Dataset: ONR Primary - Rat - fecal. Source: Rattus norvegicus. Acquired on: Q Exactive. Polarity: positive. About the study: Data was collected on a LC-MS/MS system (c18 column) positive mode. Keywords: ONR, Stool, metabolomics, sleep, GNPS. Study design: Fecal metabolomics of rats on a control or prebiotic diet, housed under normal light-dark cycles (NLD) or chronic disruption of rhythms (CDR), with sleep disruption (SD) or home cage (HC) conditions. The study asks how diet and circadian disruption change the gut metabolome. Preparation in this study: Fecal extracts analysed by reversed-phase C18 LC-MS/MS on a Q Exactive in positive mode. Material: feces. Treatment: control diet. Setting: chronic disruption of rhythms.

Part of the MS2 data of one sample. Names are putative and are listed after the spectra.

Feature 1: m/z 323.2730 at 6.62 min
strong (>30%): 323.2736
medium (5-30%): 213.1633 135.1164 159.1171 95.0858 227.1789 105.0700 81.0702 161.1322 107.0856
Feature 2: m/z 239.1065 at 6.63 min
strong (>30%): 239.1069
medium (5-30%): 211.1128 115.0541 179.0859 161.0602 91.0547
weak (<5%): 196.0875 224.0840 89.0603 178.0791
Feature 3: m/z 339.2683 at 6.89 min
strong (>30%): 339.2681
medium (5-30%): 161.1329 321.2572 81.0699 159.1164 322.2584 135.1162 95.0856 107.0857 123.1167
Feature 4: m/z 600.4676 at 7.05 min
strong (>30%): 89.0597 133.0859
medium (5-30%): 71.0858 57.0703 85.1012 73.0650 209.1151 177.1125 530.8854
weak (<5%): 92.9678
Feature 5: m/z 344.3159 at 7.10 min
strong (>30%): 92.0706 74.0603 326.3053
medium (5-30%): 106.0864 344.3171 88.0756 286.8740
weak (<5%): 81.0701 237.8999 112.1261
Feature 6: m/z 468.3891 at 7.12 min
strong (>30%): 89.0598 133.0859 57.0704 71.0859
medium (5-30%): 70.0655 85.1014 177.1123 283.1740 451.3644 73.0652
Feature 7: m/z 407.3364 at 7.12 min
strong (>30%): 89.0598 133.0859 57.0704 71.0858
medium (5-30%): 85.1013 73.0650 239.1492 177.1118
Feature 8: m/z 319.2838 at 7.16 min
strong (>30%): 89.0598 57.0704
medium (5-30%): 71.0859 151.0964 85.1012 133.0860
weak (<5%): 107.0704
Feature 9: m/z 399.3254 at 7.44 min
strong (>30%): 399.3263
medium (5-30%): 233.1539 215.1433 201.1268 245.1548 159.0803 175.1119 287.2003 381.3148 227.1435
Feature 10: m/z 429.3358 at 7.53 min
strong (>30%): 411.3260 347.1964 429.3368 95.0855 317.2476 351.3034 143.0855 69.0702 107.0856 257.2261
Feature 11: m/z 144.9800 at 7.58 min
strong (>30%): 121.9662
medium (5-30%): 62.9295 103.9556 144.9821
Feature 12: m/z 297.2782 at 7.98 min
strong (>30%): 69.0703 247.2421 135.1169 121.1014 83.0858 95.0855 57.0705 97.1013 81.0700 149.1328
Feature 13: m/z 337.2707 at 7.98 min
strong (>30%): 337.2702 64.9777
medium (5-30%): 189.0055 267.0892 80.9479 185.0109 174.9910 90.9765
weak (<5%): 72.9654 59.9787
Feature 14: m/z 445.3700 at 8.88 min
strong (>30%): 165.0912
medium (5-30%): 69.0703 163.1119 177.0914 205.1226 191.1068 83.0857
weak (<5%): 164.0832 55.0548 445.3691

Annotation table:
1 (323.2730): Composition C24H35+; not identified further. Confidence 0.98.
Peak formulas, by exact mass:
81.0702 C6H9+
95.0858 C7H11+
105.0700 C8H9+
107.0856 C8H11+
135.1164 C10H15+ (C14H20 lost)
159.1171 C12H15+ (C12H20 lost)
161.1322 C12H17+ (C12H18 lost)
213.1633 C16H21+ (C8H14 lost)
227.1789 C17H23+ (C7H12 lost)
323.2736 precursor
2 (239.1065): Composition C16H15O2+; not identified further.
Peak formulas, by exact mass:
91.0547 C7H7+ (C9H8O2 lost)
115.0541 C9H7+ (C7H8O2 lost)
161.0602 C10H9O2+ (C6H6 lost)
179.0859 C14H11+ (C2H4O2 lost)
196.0875 C14H12O+•
211.1128 C15H15O+ (CO lost)
224.0840 C15H12O2+•
239.1069 precursor
3 (339.2683): Composition C24H35O+; not identified further.
Peak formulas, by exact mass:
81.0699 C6H9+
95.0856 C7H11+
107.0857 C8H11+
123.1167 C9H15+
135.1162 C10H15+
159.1164 C12H15+ (C12H20O lost)
161.1329 C12H17+ (C12H18O lost)
321.2572 C24H33+ (H2O lost)
339.2681 precursor
4 (600.4676): Neutral formula C30H62O10 ([M+NH4]+); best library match Polidocanol, SMILES CCCCCCCCCCCCOCCOCCOCCOCCOCCOCCOCCOCCOCCO. Branching and double-bond position are not determined by this spectrum.
Peak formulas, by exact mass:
57.0703 C4H9+
71.0858 C5H11+
73.0650 C4H9O+
85.1012 C6H13+
89.0597 C4H9O2+
133.0859 C6H13O3+
177.1125 C8H17O4+
5 (344.3159): Ion C20H42NO3+, likely [M+H]+ of C20H41NO3; structure open.
Peak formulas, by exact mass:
74.0603 C3H8NO+
81.0701 C6H9+
88.0756 C4H10NO+
92.0706 C3H10NO2+
106.0864 C4H12NO2+
326.3053 C20H40NO2+ (H2O lost)
344.3171 precursor
6 (468.3891): Composition C24H54NO7+; not identified further. Confidence 1.00.
Peak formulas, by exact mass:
57.0704 C4H9+
71.0859 C5H11+
73.0652 C4H9O+
85.1014 C6H13+
451.3644 C24H51O7+ (NH3 lost)
7 (407.3364): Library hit: Laureth-5; C22H46O6; [M+H]+; C(CCCCCCCCCCC)OCCOCCOCCOCCOCCO. Branching and double-bond position are not determined by this spectrum. Belongs to Organooxygen compounds.
Peak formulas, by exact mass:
57.0704 C4H9+
71.0858 C5H11+
73.0650 C4H9O+
85.1013 C6H13+
239.1492 C10H23O6+ (C12H24 lost)
8 (319.2838): Triethylene Glycol Monododecyl Ether, C18H38O4, [M+H]+, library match (level 2). SMILES CCCCCCCCCCCCOCCOCCOCCO Branching and double-bond position are not determined by this spectrum.
Peak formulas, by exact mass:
57.0704 C4H9+
71.0859 C5H11+
85.1012 C6H13+
107.0704 C4H11O3+
151.0964 C6H15O4+ (C12H24 lost)
9 (399.3254): Ion formula probably C27H43O2+.
Peak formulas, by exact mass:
159.0803 C11H11O+
175.1119 C12H15O+
201.1268 C14H17O+ (C13H26O lost)
215.1433 C15H19O+ (C12H24O lost)
227.1435 C16H19O+ (C11H24O lost)
233.1539 C15H21O2+ (C12H22 lost)
245.1548 C16H21O2+ (C11H22 lost)
287.2003 C19H27O2+ (C8H16 lost)
381.3148 C27H41O+ (H2O lost)
399.3263 precursor
10 (429.3358): Composition C28H45O3+; not identified further.
Peak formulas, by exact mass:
69.0702 C5H9+
95.0855 C7H11+
107.0856 C8H11+
143.0855 C11H11+
257.2261 C19H29+ (C9H16O3 lost)
317.2476 C21H33O2+ (C7H12O lost)
351.3034 C26H39+ (C2H6O3 lost)
411.3260 C28H43O2+ (H2O lost)
429.3368 precursor
11 (144.9800): Not annotated.
12 (297.2782): Composition C19H37O2+; not identified further. Class: Fatty Acyls.
Peak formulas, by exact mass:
57.0705 C4H9+
69.0703 C5H9+
81.0700 C6H9+
83.0858 C6H11+
95.0855 C7H11+
97.1013 C7H13+
121.1014 C9H13+ (C10H24O2 lost)
135.1169 C10H15+ (C9H22O2 lost)
149.1328 C11H17+ (C8H20O2 lost)
247.2421 C18H31+ (CH6O2 lost)
13 (337.2707): No annotation.
14 (445.3700): Composition C29H49O3+; not identified further. Class: Prenol lipids.
Peak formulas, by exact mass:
69.0703 C5H9+
83.0857 C6H11+
163.1119 C11H15O+
165.0912 C10H13O2+
177.0914 C11H13O2+
191.1068 C12H15O2+
205.1226 C13H17O2+
445.3691 precursor
Candidates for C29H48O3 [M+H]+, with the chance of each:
7% Cc1c(C)c2c(c(C)c1O)CC(=O)C(C)(CCCC(C)CCCC(C)CCCC(C)C)O2
5% Cc1c(C)c2c(c(C)c1O)CCC(C)(CCCC(C)CCCC(C)CCCC(C)C=O)O2 (in silico)
88% not listed
